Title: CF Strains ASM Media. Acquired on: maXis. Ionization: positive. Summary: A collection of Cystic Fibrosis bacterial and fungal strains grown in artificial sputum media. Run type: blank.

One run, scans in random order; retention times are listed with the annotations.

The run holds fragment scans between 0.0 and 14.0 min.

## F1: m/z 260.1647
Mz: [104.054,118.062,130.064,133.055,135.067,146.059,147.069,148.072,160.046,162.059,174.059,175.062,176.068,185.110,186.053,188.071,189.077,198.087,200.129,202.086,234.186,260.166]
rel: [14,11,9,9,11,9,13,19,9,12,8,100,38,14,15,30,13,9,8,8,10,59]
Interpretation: C16H22NO2+; most likely C16H21NO2 as [M+H]+. No structure assigned. Likely class: Quinolines and derivatives. Eluted at 12.9 min.
Chance of each structure for C16H21NO2 [M+H]+: 2-heptyl-3-hydroxy-4(1H)-Quinolone, CCCCCCCc1nc2ccccc2c(O)c1O (0.27); none of these (0.73)
Peak formulas, by exact mass: 130.064 = C9H8N+ loss of C7H14O2; 146.059 = C9H8NO+ loss of C7H14O; 188.071 = C11H10NO2+ loss of C5H12; 202.086 = C12H12NO2+ loss of C4H10; 260.166 = precursor

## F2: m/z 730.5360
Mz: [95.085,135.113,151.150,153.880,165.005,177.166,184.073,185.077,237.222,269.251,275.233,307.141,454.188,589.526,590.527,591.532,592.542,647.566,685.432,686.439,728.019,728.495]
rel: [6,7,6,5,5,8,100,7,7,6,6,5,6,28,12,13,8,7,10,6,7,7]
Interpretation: Lipid: PC 32:2 (C40H76NO8P, [M+H]+). Only the total of carbons and double bonds is known. Eluted at 9.3 min.
Peak formulas, by exact mass: 95.085 = C7H11+; 184.073 = C5H15NO4P+; 237.222 = C16H29O+

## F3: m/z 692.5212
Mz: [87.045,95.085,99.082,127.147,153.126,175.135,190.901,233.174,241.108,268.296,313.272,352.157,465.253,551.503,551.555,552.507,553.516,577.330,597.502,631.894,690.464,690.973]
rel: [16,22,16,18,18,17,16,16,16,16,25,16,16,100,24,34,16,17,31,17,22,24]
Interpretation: Level 3: PE 32:0 | C37H74NO8P | [M+H]+. Eluted at 10.1 min.
Peak formulas, by exact mass: 87.045 = C4H7O2+; 95.085 = C7H11+; 153.126 = C10H17O+; 233.174 = C12H25O4+; 241.108 = C12H17O5+; 313.272 = C19H37O3+; 551.503 = C35H67O4+ loss of C2H8NO4P; 597.502 = C36H70O4P+ loss of CH5NO4

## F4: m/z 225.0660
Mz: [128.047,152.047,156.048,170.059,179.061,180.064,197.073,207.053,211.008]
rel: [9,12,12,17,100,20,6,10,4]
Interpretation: [M+H]+, C13H8N2O2, O=C(O)c1cccc2nc3ccccc3nc12, phenazine-1-carboxylic acid [level 2]. Eluted at 10.5 min.
Peak formulas, by exact mass: 170.059 = C11H8NO+ loss of C2HNO; 179.061 = C12H7N2+ loss of CH2O2; 197.073 = C12H9N2O+ loss of CO

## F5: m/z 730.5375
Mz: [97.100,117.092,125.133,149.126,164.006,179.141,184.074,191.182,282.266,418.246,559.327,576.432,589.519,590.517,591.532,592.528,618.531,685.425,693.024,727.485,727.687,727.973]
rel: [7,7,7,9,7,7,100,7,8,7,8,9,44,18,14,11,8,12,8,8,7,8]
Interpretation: Ion formula C40H77NO8P+; adduct and structure open. Eluted at 10.4 min.
Peak formulas, by exact mass: 117.092 = C6H13O2+; 125.133 = C9H17+; 184.074 = C5H15NO4P+; 589.519 = C38H69O4+ loss of C2H8NO4P; 590.517 = C37H68NO4+ loss of C3H9O4P; 591.532 = C38H71O4+ loss of C2H6NO4P; 592.528 = C37H70NO4+ loss of C3H7O4P

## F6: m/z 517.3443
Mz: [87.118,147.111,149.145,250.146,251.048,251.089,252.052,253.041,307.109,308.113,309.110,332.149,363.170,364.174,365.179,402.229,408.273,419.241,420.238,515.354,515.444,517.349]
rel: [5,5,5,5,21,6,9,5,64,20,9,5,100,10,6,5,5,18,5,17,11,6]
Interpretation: C31H50O4P+; most likely C31H49O4P as [M+H]+. No structure assigned. Eluted at 10.4 min.
Chance of each structure for C31H49O4P [M+H]+: CC(C)OP(=O)(Oc1ccc(C(C)(C)C)cc1C(C)(C)C)Oc1ccc(C(C)(C)C)cc1C(C)(C)C (in silico) (0.14); CCCOP(=O)(Oc1ccc(C(C)(C)C)cc1C(C)(C)C)Oc1ccc(C(C)(C)C)cc1C(C)(C)C (in silico) (0.06); none of these (0.80)
Peak formulas, by exact mass: 87.118 = C6H15+; 307.109 = C16H20O4P+; 363.170 = C20H28O4P+ loss of C11H22; 517.349 = precursor

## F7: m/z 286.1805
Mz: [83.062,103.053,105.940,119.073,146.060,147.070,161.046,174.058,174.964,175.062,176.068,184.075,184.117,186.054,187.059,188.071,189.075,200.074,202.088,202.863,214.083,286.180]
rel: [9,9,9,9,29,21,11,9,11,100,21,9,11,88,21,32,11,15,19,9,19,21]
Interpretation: C18H24NO2+; most likely C18H23NO2 as [M+H]+. No structure assigned. Eluted at 12.1 min.
Chance of each structure for C18H23NO2 [M+H]+: 1-hydroxy-2-(non-1-en-1-yl)quinolin-4-one, CCCCCCCC=Cc1cc(=O)c2ccccc2n1O (0.30); CCCCCCCC=Cc1[nH]c2ccccc2c(=O)c1O (in silico) (0.12); none of these (0.58)
Peak formulas, by exact mass: 103.053 = C8H7+ loss of C10H17NO2; 146.060 = C9H8NO+ loss of C9H16O; 184.075 = C12H10NO+ loss of C6H14O; 186.054 = C11H8NO2+ loss of C7H16; 188.071 = C11H10NO2+ loss of C7H14; 202.088 = C12H12NO2+ loss of C6H12; 286.180 = precursor

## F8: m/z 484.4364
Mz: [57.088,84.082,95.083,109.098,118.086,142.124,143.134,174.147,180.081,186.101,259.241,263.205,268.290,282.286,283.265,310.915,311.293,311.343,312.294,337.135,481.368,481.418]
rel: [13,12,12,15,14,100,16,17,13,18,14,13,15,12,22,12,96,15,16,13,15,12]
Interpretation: Ion formula C29H58NO4+; adduct and structure open. Eluted at 11.1 min.
Peak formulas, by exact mass: 84.082 = C5H10N+; 118.086 = C5H12NO2+; 142.124 = C8H16NO+; 259.241 = C19H31+; 283.265 = C18H35O2+; 311.293 = C20H39O2+ loss of C9H19NO2
